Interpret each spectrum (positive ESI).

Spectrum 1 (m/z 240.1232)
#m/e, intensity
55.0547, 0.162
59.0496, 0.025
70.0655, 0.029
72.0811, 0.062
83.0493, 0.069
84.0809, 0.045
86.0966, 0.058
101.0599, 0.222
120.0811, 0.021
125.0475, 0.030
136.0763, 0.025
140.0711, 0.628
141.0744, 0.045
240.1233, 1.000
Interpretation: The ion is C12H18NO4+. Elutes at 1.2 min.
Possible structures for C12H17NO4 [M+H]+ (probability): CCc1c(O)c(=O)ccn1CCCCC(=O)O (in silico), p=0.17 | other, p=0.83
Peak formulas, by exact mass: 55.0547: C4H7+ | 70.0655: C4H8N+ | 72.0811: C4H10N+ | 83.0493: C5H7O+ | 84.0809: C5H10N+ | 86.0966: C5H12N+ | 101.0599: C5H9O2+ | 140.0711: C7H10NO2+ | 240.1233: C12H18NO4+ (precursor)

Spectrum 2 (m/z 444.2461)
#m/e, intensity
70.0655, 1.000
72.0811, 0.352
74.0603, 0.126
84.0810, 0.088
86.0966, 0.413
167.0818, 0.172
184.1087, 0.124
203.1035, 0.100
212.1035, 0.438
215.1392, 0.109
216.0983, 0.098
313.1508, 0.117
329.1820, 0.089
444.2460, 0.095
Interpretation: Likely formula C19H33N5O7 ([M+H]+, ion C19H34N5O7+). Elutes at 1.2 min.
Peak formulas, by exact mass: 70.0655: C4H8N+ | 72.0811: C4H10N+ | 74.0603: C3H8NO+ | 84.0810: C5H10N+ | 86.0966: C5H12N+ | 167.0818: C8H11N2O2+ | 184.1087: C8H14N3O2+ | 203.1035: C8H15N2O4+ | 212.1035: C9H14N3O3+ | 215.1392: C10H19N2O3+ | 216.0983: C8H14N3O4+ | 313.1508: C13H21N4O5+ | 329.1820: C14H25N4O5+ | 444.2460: C19H34N5O7+ (precursor)

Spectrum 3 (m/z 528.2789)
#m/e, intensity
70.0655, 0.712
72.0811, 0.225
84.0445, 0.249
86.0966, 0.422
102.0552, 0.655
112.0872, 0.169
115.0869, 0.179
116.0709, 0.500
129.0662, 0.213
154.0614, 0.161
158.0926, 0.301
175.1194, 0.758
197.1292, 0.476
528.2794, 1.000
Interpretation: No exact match. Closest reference: Pyroglutamylisoleucylarginine, CCC(C)C(NC(=O)C1CCC(=O)N1)C(=O)NC(CCCN=C(N)N)C(=O)O ([M+H]+ 399.2350), shifted by +129.0426 (+C5H7NO3). (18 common, 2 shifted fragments) Formula C22H37N7O8, [M+H]+. The scaffold is a hypothesis. Elutes at 1.2 min.
Peak formulas, by exact mass: 70.0655: C4H8N+ | 72.0811: C4H10N+ | 84.0445: C4H6NO+ | 86.0966: C5H12N+ | 112.0872: C5H10N3+ | 115.0869: C5H11N2O+ | 116.0709: C5H10NO2+ | 129.0662: C5H9N2O2+ | 158.0926: C6H12N3O2+ | 175.1194: C6H15N4O2+ | 197.1292: C10H17N2O2+ | 528.2794: C22H38N7O8+ (precursor)

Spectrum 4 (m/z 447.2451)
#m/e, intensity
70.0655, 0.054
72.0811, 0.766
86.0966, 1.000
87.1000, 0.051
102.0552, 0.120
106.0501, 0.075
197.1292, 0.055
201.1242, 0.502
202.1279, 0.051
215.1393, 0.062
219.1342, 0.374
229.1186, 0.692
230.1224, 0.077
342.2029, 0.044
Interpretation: Likely formula C19H34N4O8 ([M+H]+, ion C19H35N4O8+). Class: Polypeptides. Elutes at 1.3 min.
Possible structures for C19H34N4O8 [M+H]+ (probability): CCC(C)C(NC(=O)C(CCC(=O)O)NC(=O)C(N)C(C)C)C(=O)NC(CO)C(=O)O (in silico), p=0.16 | other, p=0.84
Peak formulas, by exact mass: 70.0655: C4H8N+ | 72.0811: C4H10N+ | 86.0966: C5H12N+ | 102.0552: C4H8NO2+ | 106.0501: C3H8NO3+ | 197.1292: C10H17N2O2+ | 201.1242: C9H17N2O3+ | 215.1393: C10H19N2O3+ | 219.1342: C9H19N2O4+ | 229.1186: C10H17N2O4+ | 342.2029: C16H28N3O5+

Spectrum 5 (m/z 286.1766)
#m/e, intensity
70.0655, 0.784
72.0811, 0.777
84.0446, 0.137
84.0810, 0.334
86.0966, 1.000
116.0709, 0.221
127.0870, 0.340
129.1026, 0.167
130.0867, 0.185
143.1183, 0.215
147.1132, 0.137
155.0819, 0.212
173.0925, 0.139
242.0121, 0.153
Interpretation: Likely formula C13H23N3O4 ([M+H]+, ion C13H24N3O4+). Elutes at 1.3 min.
Possible structures for C13H23N3O4 [M+H]+ (probability): Gly-Pro-Ile, CCC(C)C(NC(=O)C1CCCN1C(=O)CN)C(=O)O, p=0.14 | Gly-Pro-Leu, CC(C)CC(NC(=O)C1CCCN1C(=O)CN)C(=O)O, p=0.10 | other, p=0.76
Peak formulas, by exact mass: 70.0655: C4H8N+ | 72.0811: C4H10N+ | 84.0446: C4H6NO+ | 84.0810: C5H10N+ | 86.0966: C5H12N+ | 116.0709: C5H10NO2+ | 127.0870: C6H11N2O+ | 129.1026: C6H13N2O+ | 130.0867: C6H12NO2+ | 143.1183: C7H15N2O+ | 147.1132: C6H15N2O2+ | 155.0819: C7H11N2O2+ | 173.0925: C7H13N2O3+

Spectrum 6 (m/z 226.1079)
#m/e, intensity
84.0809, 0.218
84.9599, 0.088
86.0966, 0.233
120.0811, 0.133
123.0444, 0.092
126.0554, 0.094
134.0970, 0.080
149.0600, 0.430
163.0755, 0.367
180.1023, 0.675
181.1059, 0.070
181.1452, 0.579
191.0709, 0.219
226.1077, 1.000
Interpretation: The ion is C11H16NO4+. Elutes at 1.3 min.
Peak formulas, by exact mass: 84.0809: C5H10N+ | 86.0966: C5H12N+ | 120.0811: C8H10N+ | 123.0444: C7H7O2+ | 126.0554: C6H8NO2+ | 134.0970: C9H12N+ | 149.0600: C9H9O2+ | 163.0755: C10H11O2+ | 180.1023: C10H14NO2+ | 191.0709: C11H11O3+ | 226.1077: C11H16NO4+ (precursor)

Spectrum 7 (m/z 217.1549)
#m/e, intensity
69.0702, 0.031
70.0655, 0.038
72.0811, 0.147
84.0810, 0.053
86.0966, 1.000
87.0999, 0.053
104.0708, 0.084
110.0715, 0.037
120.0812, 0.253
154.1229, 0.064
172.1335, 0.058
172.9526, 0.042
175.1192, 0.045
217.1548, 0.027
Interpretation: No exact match. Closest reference: H-Leu-Ile-OH, CCC(C)C(NC(=O)C(N)CC(C)C)C(=O)O ([M+H]+ 245.1860), shifted by -28.0313 (-C2H4). 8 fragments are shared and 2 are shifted. Likely C10H20N2O3, observed as [M+H]+. The formula is firmer than the structure. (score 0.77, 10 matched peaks). Elutes at 1.3 min.
Peak formulas, by exact mass: 69.0702: C5H9+ | 70.0655: C4H8N+ | 72.0811: C4H10N+ | 84.0810: C5H10N+ | 86.0966: C5H12N+ | 104.0708: C4H10NO2+ | 120.0812: C8H10N+ | 217.1548: C10H21N2O3+ (precursor)

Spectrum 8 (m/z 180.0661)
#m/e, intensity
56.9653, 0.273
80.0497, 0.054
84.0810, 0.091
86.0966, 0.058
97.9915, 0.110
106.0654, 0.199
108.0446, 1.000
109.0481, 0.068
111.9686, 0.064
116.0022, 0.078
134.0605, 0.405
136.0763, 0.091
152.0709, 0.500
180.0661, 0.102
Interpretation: The ion is C9H10NO3+. Elutes at 1.4 min.
Possible structures (probability): 2-[2-formyl-5-(hydroxymethyl)pyrrol-1-yl]propanoic acid, CC(C(=O)O)n1c(C=O)ccc1CO as [M+H-H2O]+ (in silico), p=0.12 | CC1C(=O)OCc2ccc(C=O)n21 as [M+H]+, p=0.08 | other, p=0.80
Peak formulas, by exact mass: 80.0497: C5H6N+ | 106.0654: C7H8N+ | 108.0446: C6H6NO+ | 134.0605: C8H8NO+ | 136.0763: C8H10NO+ | 152.0709: C8H10NO2+ | 180.0661: C9H10NO3+ (precursor)

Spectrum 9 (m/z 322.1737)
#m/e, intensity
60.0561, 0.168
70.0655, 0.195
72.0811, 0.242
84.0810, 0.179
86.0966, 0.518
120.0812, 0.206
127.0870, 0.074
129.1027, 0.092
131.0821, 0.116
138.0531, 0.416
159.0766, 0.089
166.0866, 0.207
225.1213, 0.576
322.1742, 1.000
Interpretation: Likely formula C14H25N3O4 ([M+Na]+, ion C14H25N3NaO4+). Elutes at 1.4 min.
Peak formulas, by exact mass: 70.0655: C4H8N+ | 72.0811: C4H10N+ | 84.0810: C5H10N+ | 86.0966: C5H12N+ | 120.0812: C8H10N+ | 127.0870: C6H11N2O+ | 129.1027: C6H13N2O+ | 131.0821: C5H11N2O2+ | 138.0531: C5H9NNaO2+ | 159.0766: C6H11N2O3+ | 166.0866: C9H12NO2+ | 225.1213: C9H18N2NaO3+ | 322.1742: C14H25N3NaO4+ (precursor)

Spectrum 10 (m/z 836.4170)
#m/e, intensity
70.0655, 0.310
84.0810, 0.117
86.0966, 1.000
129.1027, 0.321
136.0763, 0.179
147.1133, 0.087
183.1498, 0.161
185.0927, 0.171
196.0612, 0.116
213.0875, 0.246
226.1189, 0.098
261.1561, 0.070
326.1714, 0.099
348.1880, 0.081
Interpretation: The ion is C37H58N9O13+. Class: Polypeptides. Elutes at 1.4 min.
Peak formulas, by exact mass: 70.0655: C4H8N+ | 84.0810: C5H10N+ | 86.0966: C5H12N+ | 129.1027: C6H13N2O+ | 136.0763: C8H10NO+ | 147.1133: C6H15N2O2+ | 183.1498: C10H19N2O+ | 185.0927: C8H13N2O3+ | 196.0612: C9H10NO4+ | 213.0875: C9H13N2O4+ | 226.1189: C10H16N3O3+ | 261.1561: C10H21N4O4+ | 326.1714: C15H24N3O5+ | 348.1880: C13H26N5O6+

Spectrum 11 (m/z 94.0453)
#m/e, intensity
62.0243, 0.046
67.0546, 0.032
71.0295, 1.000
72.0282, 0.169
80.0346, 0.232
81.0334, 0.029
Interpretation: Not annotated. Elutes at 1.5 min.

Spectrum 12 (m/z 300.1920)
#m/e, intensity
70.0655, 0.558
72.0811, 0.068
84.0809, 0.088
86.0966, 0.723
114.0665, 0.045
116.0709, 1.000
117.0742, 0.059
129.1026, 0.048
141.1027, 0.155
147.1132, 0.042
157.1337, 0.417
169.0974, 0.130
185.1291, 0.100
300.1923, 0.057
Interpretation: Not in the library, but it fragments like Leucylproline (CC(C)CC(N)C(=O)N1CCCC1C(=O)O) offset by +71.0371 = +C3H5NO. 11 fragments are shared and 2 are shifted. So [M+H]+ of C14H25N3O4. Treat the relationship as a lead only. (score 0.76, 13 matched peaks). Elutes at 1.6 min.
Peak formulas, by exact mass: 70.0655: C4H8N+ | 72.0811: C4H10N+ | 84.0809: C5H10N+ | 86.0966: C5H12N+ | 116.0709: C5H10NO2+ | 129.1026: C6H13N2O+ | 141.1027: C7H13N2O+ | 147.1132: C6H15N2O2+ | 157.1337: C8H17N2O+ | 300.1923: C14H26N3O4+ (precursor)

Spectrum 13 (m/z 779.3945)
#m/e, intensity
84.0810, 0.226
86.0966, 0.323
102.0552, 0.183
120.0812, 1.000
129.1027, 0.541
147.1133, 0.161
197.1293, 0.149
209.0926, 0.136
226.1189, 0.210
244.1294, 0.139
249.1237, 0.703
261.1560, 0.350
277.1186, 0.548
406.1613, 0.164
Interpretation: The ion is C35H55N8O12+. Class: Carboxylic acids and derivatives. Elutes at 1.6 min.
Peak formulas, by exact mass: 84.0810: C5H10N+ | 86.0966: C5H12N+ | 102.0552: C4H8NO2+ | 120.0812: C8H10N+ | 129.1027: C6H13N2O+ | 147.1133: C6H15N2O2+ | 197.1293: C10H17N2O2+ | 209.0926: C10H13N2O3+ | 226.1189: C10H16N3O3+ | 244.1294: C10H18N3O4+ | 249.1237: C13H17N2O3+ | 261.1560: C10H21N4O4+ | 277.1186: C14H17N2O4+

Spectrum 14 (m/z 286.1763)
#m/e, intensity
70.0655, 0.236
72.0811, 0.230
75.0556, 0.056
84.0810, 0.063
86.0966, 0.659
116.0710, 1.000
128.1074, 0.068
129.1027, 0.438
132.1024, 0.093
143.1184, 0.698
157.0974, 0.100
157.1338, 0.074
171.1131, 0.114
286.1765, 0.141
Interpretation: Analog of Leucylproline (CC(C)CC(N)C(=O)N1CCCC1C(=O)O); mass difference +57.0215, +C2H3NO. (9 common, 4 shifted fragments) Ion C13H24N3O4+, neutral C13H23N3O4. The formula is firmer than the structure. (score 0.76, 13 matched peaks). Elutes at 1.6 min.
Peak formulas, by exact mass: 70.0655: C4H8N+ | 72.0811: C4H10N+ | 84.0810: C5H10N+ | 86.0966: C5H12N+ | 116.0710: C5H10NO2+ | 129.1027: C6H13N2O+ | 132.1024: C6H14NO2+ | 143.1184: C7H15N2O+ | 286.1765: C13H24N3O4+ (precursor)

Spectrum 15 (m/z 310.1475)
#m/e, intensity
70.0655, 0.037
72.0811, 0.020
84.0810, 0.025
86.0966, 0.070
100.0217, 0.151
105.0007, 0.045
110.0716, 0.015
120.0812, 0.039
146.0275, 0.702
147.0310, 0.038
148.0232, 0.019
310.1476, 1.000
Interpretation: Level 4: C16H23NO3S | [M+H]+. Elutes at 1.7 min.
Peak formulas, by exact mass: 70.0655: C4H8N+ | 86.0966: C5H12N+ | 100.0217: C4H6NS+ | 105.0007: C3H5O2S+ | 120.0812: C8H10N+ | 146.0275: C5H8NO2S+ | 310.1476: C16H24NO3S+ (precursor)

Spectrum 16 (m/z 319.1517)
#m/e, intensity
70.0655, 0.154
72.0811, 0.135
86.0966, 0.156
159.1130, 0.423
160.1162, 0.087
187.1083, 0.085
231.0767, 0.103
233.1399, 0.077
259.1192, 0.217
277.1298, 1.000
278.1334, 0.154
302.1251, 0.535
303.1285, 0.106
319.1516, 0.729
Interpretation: Tentative composition C14H19N6O3+. Elutes at 1.7 min.
Peak formulas, by exact mass: 70.0655: C4H8N+ | 72.0811: C4H10N+ | 86.0966: C5H12N+ | 159.1130: C7H15N2O2+ | 187.1083: C8H15N2O3+ | 231.0767: C12H11N2O3+ | 233.1399: C12H17N4O+ | 259.1192: C13H15N4O2+ | 277.1298: C13H17N4O3+ | 302.1251: C14H16N5O3+ | 319.1516: C14H19N6O3+ (precursor)

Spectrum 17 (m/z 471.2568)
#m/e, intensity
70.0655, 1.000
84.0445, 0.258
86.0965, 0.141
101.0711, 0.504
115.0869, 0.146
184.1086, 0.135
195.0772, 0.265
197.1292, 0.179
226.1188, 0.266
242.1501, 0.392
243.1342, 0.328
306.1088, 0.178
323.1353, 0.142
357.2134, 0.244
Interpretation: Likely formula C20H34N6O7 ([M+H]+, ion C20H35N6O7+). Elutes at 1.7 min.
Possible structures for C20H34N6O7 [M+H]+ (probability): CC(C)CC(NC(=O)C(CCC(N)=O)NC(=O)C1CCCN1C(=O)C(N)CC(N)=O)C(=O)O (in silico), p=0.09 | CCC(C)C(NC(=O)C(CCC(N)=O)NC(=O)C1CCCN1C(=O)C(N)CC(N)=O)C(=O)O (in silico), p=0.04 | other, p=0.87
Peak formulas, by exact mass: 70.0655: C4H8N+ | 84.0445: C4H6NO+ | 86.0965: C5H12N+ | 101.0711: C4H9N2O+ | 115.0869: C5H11N2O+ | 184.1086: C8H14N3O2+ | 195.0772: C9H11N2O3+ | 197.1292: C10H17N2O2+ | 226.1188: C10H16N3O3+ | 242.1501: C11H20N3O3+ | 243.1342: C11H19N2O4+ | 323.1353: C14H19N4O5+ | 357.2134: C16H29N4O5+

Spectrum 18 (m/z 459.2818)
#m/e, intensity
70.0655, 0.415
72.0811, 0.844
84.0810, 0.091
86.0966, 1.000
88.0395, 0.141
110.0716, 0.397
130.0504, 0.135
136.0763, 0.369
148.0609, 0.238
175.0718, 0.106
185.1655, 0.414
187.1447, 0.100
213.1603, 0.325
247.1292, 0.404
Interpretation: Likely formula C21H38N4O7 ([M+H]+, ion C21H39N4O7+). Class: Polypeptides. Elutes at 1.7 min.
Peak formulas, by exact mass: 70.0655: C4H8N+ | 72.0811: C4H10N+ | 84.0810: C5H10N+ | 86.0966: C5H12N+ | 88.0395: C3H6NO2+ | 110.0716: C5H8N3+ | 130.0504: C5H8NO3+ | 136.0763: C8H10NO+ | 148.0609: C5H10NO4+ | 175.0718: C6H11N2O4+ | 185.1655: C10H21N2O+ | 187.1447: C9H19N2O2+ | 213.1603: C11H21N2O2+ | 247.1292: C10H19N2O5+

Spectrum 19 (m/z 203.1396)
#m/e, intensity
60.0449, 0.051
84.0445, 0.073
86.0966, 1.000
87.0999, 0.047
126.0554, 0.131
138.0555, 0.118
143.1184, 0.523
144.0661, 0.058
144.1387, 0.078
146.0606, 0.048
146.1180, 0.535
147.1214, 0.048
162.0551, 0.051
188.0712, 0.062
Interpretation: Level 3: related to the [M+H]+ ion of Gly-Ile, CCC(C)C(NC(=O)CN)C(=O)O, with +CH2 (+14.0157 Da). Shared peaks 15, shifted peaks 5. Ion C9H19N2O3+, neutral C9H18N2O3. Reads as one more CH2 (methylated form or homolog). Treat the relationship as a lead only. Elutes at 1.7 min.
Peak formulas, by exact mass: 60.0449: C2H6NO+ | 84.0445: C4H6NO+ | 86.0966: C5H12N+ | 126.0554: C6H8NO2+ | 143.1184: C7H15N2O+ | 144.0661: C6H10NO3+ | 146.1180: C7H16NO2+

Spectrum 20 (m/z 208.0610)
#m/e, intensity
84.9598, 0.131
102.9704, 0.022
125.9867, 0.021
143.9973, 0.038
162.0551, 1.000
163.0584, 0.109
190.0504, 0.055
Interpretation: Likely formula C10H9NO4 ([M+H]+, ion C10H10NO4+). Elutes at 1.7 min.
Peak formulas, by exact mass: 162.0551: C9H8NO2+ | 190.0504: C10H8NO3+

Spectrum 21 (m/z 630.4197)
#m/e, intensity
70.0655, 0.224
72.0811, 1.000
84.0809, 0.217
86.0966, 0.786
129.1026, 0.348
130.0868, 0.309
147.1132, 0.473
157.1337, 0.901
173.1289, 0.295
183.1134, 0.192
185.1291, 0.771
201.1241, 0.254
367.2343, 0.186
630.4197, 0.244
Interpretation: Likely formula C29H55N7O8 ([M+H]+, ion C29H56N7O8+). Class: Polypeptides. Elutes at 1.7 min.
Possible structures for C29H55N7O8 [M+H]+ (probability): CC(C)CC(NC(=O)C(C)N)C(=O)NC(C(=O)NC(C(=O)NC(C(=O)NC(CCCCN)C(=O)O)C(C)C)C(C)O)C(C)C (in silico), p=0.11 | other, p=0.89
Peak formulas, by exact mass: 70.0655: C4H8N+ | 72.0811: C4H10N+ | 84.0809: C5H10N+ | 86.0966: C5H12N+ | 129.1026: C6H13N2O+ | 130.0868: C6H12NO2+ | 147.1132: C6H15N2O2+ | 157.1337: C8H17N2O+ | 173.1289: C8H17N2O2+ | 183.1134: C9H15N2O2+ | 185.1291: C9H17N2O2+ | 201.1241: C9H17N2O3+ | 630.4197: C29H56N7O8+ (precursor)

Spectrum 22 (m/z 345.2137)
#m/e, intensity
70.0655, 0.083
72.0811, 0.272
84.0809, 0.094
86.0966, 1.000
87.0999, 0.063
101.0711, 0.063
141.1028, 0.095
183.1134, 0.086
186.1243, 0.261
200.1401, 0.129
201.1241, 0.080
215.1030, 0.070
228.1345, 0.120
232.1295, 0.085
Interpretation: Likely formula C15H28N4O5 ([M+H]+, ion C15H29N4O5+). Elutes at 1.7 min.
Possible structures for C15H28N4O5 [M+H]+ (probability): Asn-Val-Ile, CCC(C)C(NC(=O)C(NC(=O)C(N)CC(N)=O)C(C)C)C(=O)O, p=0.16 | Asn-Val-Leu, CC(C)CC(NC(=O)C(NC(=O)C(N)CC(N)=O)C(C)C)C(=O)O, p=0.06 | other, p=0.78
Peak formulas, by exact mass: 70.0655: C4H8N+ | 72.0811: C4H10N+ | 84.0809: C5H10N+ | 86.0966: C5H12N+ | 101.0711: C4H9N2O+ | 141.1028: C7H13N2O+ | 183.1134: C9H15N2O2+ | 186.1243: C8H16N3O2+ | 200.1401: C9H18N3O2+ | 201.1241: C9H17N2O3+ | 215.1030: C9H15N2O4+ | 228.1345: C10H18N3O3+ | 232.1295: C9H18N3O4+

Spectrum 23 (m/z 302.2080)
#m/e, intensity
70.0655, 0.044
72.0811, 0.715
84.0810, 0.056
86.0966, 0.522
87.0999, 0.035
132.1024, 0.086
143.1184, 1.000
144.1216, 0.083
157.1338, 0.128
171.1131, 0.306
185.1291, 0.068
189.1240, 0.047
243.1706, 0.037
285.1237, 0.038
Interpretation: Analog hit: Gly-Ile | CCC(C)C(NC(=O)CN)C(=O)O | [M+H]+ | delta +113.0841 | +C6H11NO. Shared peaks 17, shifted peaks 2. That gives C14H27N3O4 ([M+H]+). The scaffold is a hypothesis. Elutes at 1.8 min.
Peak formulas, by exact mass: 70.0655: C4H8N+ | 72.0811: C4H10N+ | 84.0810: C5H10N+ | 86.0966: C5H12N+ | 132.1024: C6H14NO2+ | 143.1184: C7H15N2O+ | 171.1131: C8H15N2O2+ | 189.1240: C8H17N2O3+ | 243.1706: C12H23N2O3+

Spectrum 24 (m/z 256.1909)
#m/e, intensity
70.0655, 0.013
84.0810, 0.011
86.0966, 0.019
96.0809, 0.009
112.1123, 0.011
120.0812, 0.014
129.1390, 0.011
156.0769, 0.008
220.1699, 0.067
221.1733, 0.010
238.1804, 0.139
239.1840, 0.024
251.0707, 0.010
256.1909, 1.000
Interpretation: Likely formula C14H25NO3 ([M+H]+, ion C14H26NO3+). Elutes at 1.8 min.
Peak formulas, by exact mass: 70.0655: C4H8N+ | 84.0810: C5H10N+ | 86.0966: C5H12N+ | 96.0809: C6H10N+ | 112.1123: C7H14N+ | 120.0812: C8H10N+ | 220.1699: C14H22NO+ | 238.1804: C14H24NO2+ | 256.1909: C14H26NO3+ (precursor)

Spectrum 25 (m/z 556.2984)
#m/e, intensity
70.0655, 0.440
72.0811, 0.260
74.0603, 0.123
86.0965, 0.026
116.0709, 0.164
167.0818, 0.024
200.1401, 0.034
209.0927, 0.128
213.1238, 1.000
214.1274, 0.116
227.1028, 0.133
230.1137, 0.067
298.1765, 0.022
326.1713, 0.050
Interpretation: Likely formula C25H41N5O9 ([M+H]+, ion C25H42N5O9+). Class: Polypeptides. Elutes at 1.8 min.
Possible structures for C25H41N5O9 [M+H]+ (probability): CC(=O)NC(C(=O)NC(C(=O)NC(C(=O)N1CCCC1C(=O)N1CCCC1C(=O)O)C(C)C)C(C)O)C(C)O (in silico), p=0.20 | other, p=0.80
Peak formulas, by exact mass: 70.0655: C4H8N+ | 72.0811: C4H10N+ | 74.0603: C3H8NO+ | 116.0709: C5H10NO2+ | 209.0927: C10H13N2O3+ | 213.1238: C10H17N2O3+ | 227.1028: C10H15N2O4+ | 230.1137: C9H16N3O4+ | 326.1713: C15H24N3O5+

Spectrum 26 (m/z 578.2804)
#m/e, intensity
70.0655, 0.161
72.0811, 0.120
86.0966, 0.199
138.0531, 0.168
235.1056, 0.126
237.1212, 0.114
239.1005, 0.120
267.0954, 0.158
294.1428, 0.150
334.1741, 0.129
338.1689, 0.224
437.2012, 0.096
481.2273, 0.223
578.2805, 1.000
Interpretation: Likely formula C25H41N5O9 ([M+Na]+, ion C25H41N5NaO9+). Elutes at 1.8 min.
Peak formulas, by exact mass: 70.0655: C4H8N+ | 72.0811: C4H10N+ | 86.0966: C5H12N+ | 138.0531: C5H9NNaO2+ | 235.1056: C10H16N2NaO3+ | 237.1212: C10H18N2NaO3+ | 239.1005: C9H16N2NaO4+ | 267.0954: C10H16N2NaO5+ | 294.1428: C12H21N3NaO4+ | 334.1741: C15H25N3NaO4+ | 437.2012: C18H30N4NaO7+ | 481.2273: C20H34N4NaO8+ | 578.2805: C25H41N5NaO9+ (precursor)

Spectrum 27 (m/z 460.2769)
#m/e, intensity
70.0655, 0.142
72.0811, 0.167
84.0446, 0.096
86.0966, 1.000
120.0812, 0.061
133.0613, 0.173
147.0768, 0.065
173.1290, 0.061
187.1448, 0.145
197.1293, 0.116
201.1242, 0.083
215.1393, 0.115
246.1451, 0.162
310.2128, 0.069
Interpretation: Likely formula C20H37N5O7 ([M+H]+, ion C20H38N5O7+). Elutes at 1.9 min.
Peak formulas, by exact mass: 70.0655: C4H8N+ | 72.0811: C4H10N+ | 84.0446: C4H6NO+ | 86.0966: C5H12N+ | 120.0812: C8H10N+ | 133.0613: C4H9N2O3+ | 147.0768: C5H11N2O3+ | 173.1290: C8H17N2O2+ | 187.1448: C9H19N2O2+ | 197.1293: C10H17N2O2+ | 201.1242: C9H17N2O3+ | 215.1393: C10H19N2O3+ | 246.1451: C10H20N3O4+ | 310.2128: C16H28N3O3+

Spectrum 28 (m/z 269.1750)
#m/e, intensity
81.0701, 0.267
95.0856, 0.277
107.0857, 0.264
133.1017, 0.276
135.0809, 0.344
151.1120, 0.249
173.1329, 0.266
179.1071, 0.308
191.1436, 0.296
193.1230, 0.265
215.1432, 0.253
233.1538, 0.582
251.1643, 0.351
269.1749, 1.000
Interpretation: Likely formula C15H24O4 ([M+H]+, ion C15H25O4+). Elutes at 1.9 min.
Possible structures for C15H24O4 [M+H]+ (probability): Deoxydihydro-artemisinin, CC1CCC2C(C)C(O)OC3OC4(C)CCC1C32O4, p=0.10 | CC1CCC2C(C)COC3OC4(C)CCC1C32OO4, p=0.03 | other, p=0.87
Peak formulas, by exact mass: 81.0701: C6H9+ | 95.0856: C7H11+ | 107.0857: C8H11+ | 133.1017: C10H13+ | 135.0809: C9H11O+ | 151.1120: C10H15O+ | 173.1329: C13H17+ | 179.1071: C11H15O2+ | 191.1436: C13H19O+ | 193.1230: C12H17O2+ | 215.1432: C15H19O+ | 233.1538: C15H21O2+ | 251.1643: C15H23O3+ | 269.1749: C15H25O4+ (precursor)

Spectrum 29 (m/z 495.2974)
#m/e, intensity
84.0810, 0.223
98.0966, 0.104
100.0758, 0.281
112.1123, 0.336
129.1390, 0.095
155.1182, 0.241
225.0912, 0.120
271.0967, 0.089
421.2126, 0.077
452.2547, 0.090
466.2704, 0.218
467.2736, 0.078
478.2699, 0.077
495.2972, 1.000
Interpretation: Likely formula C28H38N4O4 ([M+H]+, ion C28H39N4O4+). Class: Macrolactams. Elutes at 2.0 min.
Possible structures for C28H38N4O4 [M+H]+ (probability): O=C1CC2NCCCNCCCCN(CCCN1)C(=O)CCc1ccc(O)c(c1)Oc1ccc2cc1 (in silico), p=0.17 | O=C1CC2NCCCNCCCCN(CCCN1)C(=O)C(Cc1ccc(O)cc1)c1cc2ccc1O (in silico), p=0.03 | other, p=0.80
Peak formulas, by exact mass: 84.0810: C5H10N+ | 98.0966: C6H12N+ | 100.0758: C5H10NO+ | 112.1123: C7H14N+ | 129.1390: C7H17N2+ | 155.1182: C8H15N2O+ | 225.0912: C15H13O2+ | 271.0967: C16H15O4+ | 421.2126: C25H29N2O4+ | 452.2547: C26H34N3O4+ | 466.2704: C27H36N3O4+ | 478.2699: C28H36N3O4+ | 495.2972: C28H39N4O4+ (precursor)

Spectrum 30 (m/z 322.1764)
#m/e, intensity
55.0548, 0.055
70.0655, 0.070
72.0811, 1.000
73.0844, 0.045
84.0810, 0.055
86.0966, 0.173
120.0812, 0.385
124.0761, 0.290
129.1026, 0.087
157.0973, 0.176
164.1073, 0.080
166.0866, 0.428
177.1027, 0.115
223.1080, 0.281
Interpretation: Likely formula C16H23N3O4 ([M+H]+, ion C16H24N3O4+). Elutes at 2.0 min.
Possible structures for C16H23N3O4 [M+H]+ (probability): Val-Gly-Phe, CC(C)C(N)C(=O)NCC(=O)NC(Cc1ccccc1)C(=O)O, p=0.48 | other, p=0.52
Peak formulas, by exact mass: 55.0548: C4H7+ | 70.0655: C4H8N+ | 72.0811: C4H10N+ | 84.0810: C5H10N+ | 86.0966: C5H12N+ | 120.0812: C8H10N+ | 124.0761: C7H10NO+ | 129.1026: C6H13N2O+ | 157.0973: C7H13N2O2+ | 164.1073: C10H14NO+ | 166.0866: C9H12NO2+ | 177.1027: C10H13N2O+ | 223.1080: C11H15N2O3+

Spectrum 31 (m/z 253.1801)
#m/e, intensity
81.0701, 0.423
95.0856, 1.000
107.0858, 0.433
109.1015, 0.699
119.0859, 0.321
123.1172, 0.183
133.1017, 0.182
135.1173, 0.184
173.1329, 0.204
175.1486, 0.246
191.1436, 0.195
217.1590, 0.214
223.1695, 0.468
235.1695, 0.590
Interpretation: Likely formula C15H24O3 ([M+H]+, ion C15H25O3+). Elutes at 2.1 min.
Peak formulas, by exact mass: 81.0701: C6H9+ | 95.0856: C7H11+ | 107.0858: C8H11+ | 109.1015: C8H13+ | 119.0859: C9H11+ | 123.1172: C9H15+ | 133.1017: C10H13+ | 135.1173: C10H15+ | 173.1329: C13H17+ | 175.1486: C13H19+ | 191.1436: C13H19O+ | 217.1590: C15H21O+ | 223.1695: C14H23O2+ | 235.1695: C15H23O2+

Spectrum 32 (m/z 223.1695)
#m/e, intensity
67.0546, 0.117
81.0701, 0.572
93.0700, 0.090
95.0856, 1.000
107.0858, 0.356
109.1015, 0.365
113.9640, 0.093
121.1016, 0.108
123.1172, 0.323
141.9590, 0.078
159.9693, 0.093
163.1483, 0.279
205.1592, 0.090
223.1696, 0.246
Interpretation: The ion is C14H23O2+. Co-elutes with scan 31, which gives this ion as a fragment: possibly formed in the source. Elutes at 2.1 min.
Peak formulas, by exact mass: 67.0546: C5H7+ | 81.0701: C6H9+ | 93.0700: C7H9+ | 95.0856: C7H11+ | 107.0858: C8H11+ | 109.1015: C8H13+ | 121.1016: C9H13+ | 123.1172: C9H15+ | 163.1483: C12H19+ | 205.1592: C14H21O+ | 223.1696: C14H23O2+ (precursor)

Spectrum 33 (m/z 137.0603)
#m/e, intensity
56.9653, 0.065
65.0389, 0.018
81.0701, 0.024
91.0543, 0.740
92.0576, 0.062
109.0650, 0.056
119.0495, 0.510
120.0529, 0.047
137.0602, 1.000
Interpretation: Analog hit: 2-Aminobenzoic acid | Nc1ccccc1C(=O)O | [M+H]+ | delta -0.9952 | +CH -N. (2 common, 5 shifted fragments) So [M+H]+ of C8H8O2. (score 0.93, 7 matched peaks). Elutes at 2.2 min.
Peak formulas, by exact mass: 65.0389: C5H5+ | 91.0543: C7H7+ | 109.0650: C7H9O+ | 119.0495: C8H7O+ | 137.0602: C8H9O2+ (precursor)

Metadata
Organism or sample type: Mus musculus
Instrument: Q-Exactive
Sample: material: feces
Study: assorted dataset
MassIVE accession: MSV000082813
